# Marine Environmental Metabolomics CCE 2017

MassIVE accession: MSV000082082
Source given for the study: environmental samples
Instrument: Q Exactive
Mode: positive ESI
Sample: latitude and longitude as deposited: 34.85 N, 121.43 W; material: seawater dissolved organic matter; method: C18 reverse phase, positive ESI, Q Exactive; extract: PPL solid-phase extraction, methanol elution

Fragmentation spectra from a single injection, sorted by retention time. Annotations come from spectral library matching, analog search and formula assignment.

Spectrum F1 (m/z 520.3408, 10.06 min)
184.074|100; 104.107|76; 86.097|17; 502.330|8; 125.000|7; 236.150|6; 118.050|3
Fragments are those of a lysophosphatidylcholine. Mass fits LPC 18:2, C26H50NO7P, as [M+H]+.
Peaks: m/z 86.097 C5H12N+; m/z 104.107 C5H14NO+; m/z 125.000 C2H6O4P+; m/z 184.074 C5H15NO4P+; m/z 502.330 C26H49NO6P+

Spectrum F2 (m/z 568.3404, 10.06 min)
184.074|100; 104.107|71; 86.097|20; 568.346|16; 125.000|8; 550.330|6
Level 3: LPC 22:6 | C30H50NO7P | [M+H]+. Double-bond position and branching are not determined.
Peaks: m/z 86.097 C5H12N+; m/z 104.107 C5H14NO+; m/z 125.000 C2H6O4P+; m/z 184.074 C5H15NO4P+; m/z 550.330 C30H49NO6P+; m/z 568.346 precursor

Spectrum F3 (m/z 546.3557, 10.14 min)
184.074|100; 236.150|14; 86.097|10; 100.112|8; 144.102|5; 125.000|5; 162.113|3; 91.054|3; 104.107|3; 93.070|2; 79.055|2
Lipid: LPC 20:3 (C28H52NO7P, [M+H]+). Double-bond position and branching are not determined.
Peaks: m/z 86.097 C5H12N+; m/z 100.112 C6H14N+; m/z 125.000 C2H6O4P+; m/z 144.102 C7H14NO2+; m/z 184.074 C5H15NO4P+

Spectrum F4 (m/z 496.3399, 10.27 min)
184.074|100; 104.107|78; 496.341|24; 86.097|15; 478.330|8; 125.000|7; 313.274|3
Level 3: LPC 16:0 | C24H50NO7P | [M+H]+. The spectrum gives chain length, not branching or attachment site.
Peaks: m/z 86.097 C5H12N+; m/z 104.107 C5H14NO+; m/z 125.000 C2H6O4P+; m/z 184.074 C5H15NO4P+; m/z 478.330 C24H49NO6P+; m/z 496.341 precursor

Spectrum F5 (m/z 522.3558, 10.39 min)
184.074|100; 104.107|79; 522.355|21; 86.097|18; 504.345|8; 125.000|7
Lipid: LPC 18:1 (C26H52NO7P, [M+H]+). The chain is known only by its carbons and double bonds.
Peaks: m/z 86.097 C5H12N+; m/z 104.107 C5H14NO+; m/z 125.000 C2H6O4P+; m/z 184.074 C5H15NO4P+; m/z 504.345 C26H51NO6P+; m/z 522.355 precursor

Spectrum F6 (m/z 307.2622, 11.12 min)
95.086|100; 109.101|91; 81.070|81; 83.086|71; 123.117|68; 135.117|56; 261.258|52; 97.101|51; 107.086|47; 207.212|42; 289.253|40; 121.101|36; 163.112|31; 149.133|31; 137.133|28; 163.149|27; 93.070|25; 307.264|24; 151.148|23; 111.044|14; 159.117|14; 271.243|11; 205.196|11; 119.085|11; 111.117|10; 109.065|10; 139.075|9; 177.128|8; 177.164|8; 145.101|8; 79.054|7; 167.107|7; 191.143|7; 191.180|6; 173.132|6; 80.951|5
Tentative: 1-Naphthalenepentanoic acid, decahydro-2-hydroxy-beta,2,5,5,8a-pentamethyl-, (betaS,1R,2R,8aS)- (C20H36O3, [M+H-H2O]+), CC(CCC1C(C)(O)CCC2C(C)(C)CCCC21C)CC(=O)O, or a close isomer.
Peaks: m/z 79.054 C6H7+; m/z 81.070 C6H9+; m/z 83.086 C6H11+; m/z 93.070 C7H9+; m/z 95.086 C7H11+; m/z 97.101 C7H13+; m/z 107.086 C8H11+; m/z 109.101 C8H13+; m/z 111.117 C8H15+; m/z 119.085 C9H11+; m/z 121.101 C9H13+; m/z 123.117 C9H15+; m/z 135.117 C10H15+; m/z 137.133 C10H17+; m/z 149.133 C11H17+; m/z 151.148 C11H19+; m/z 159.117 C12H15+; m/z 163.149 C12H19+; m/z 177.128 C12H17O+; m/z 177.164 C13H21+; m/z 191.180 C14H23+; m/z 271.243 C20H31+; m/z 289.253 C20H33O+; m/z 307.264 precursor

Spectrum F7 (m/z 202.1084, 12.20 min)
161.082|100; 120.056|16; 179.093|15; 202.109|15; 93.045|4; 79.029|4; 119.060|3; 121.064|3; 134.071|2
Putatively Zeatin (C10H13N5O, [M+H-H2O]+): CC(=CCNc1ncnc2[nH]cnc12)CO.
Peaks: m/z 79.029 C4H3N2+; m/z 93.045 C5H5N2+; m/z 120.056 C6H6N3+; m/z 161.082 C8H9N4+; m/z 202.109 precursor

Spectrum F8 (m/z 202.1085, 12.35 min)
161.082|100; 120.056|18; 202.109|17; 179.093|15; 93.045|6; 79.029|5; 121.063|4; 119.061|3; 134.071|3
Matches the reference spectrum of Zeatin. Formula C10H13N5O, ion [M+H-H2O]+, structure c12ncnc(NCC=C(C)CO)c1nc[nH]2.
Peaks: m/z 79.029 C4H3N2+; m/z 93.045 C5H5N2+; m/z 120.056 C6H6N3+; m/z 161.082 C8H9N4+; m/z 202.109 precursor

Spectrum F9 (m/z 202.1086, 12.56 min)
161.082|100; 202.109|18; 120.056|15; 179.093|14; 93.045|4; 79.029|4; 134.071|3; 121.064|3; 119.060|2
Putatively Zeatin (C10H13N5O, [M+H-H2O]+): CC(=CCNc1ncnc2[nH]cnc12)CO.
Peaks: m/z 79.029 C4H3N2+; m/z 120.056 C6H6N3+; m/z 134.071 C7H8N3+; m/z 161.082 C8H9N4+; m/z 202.109 precursor
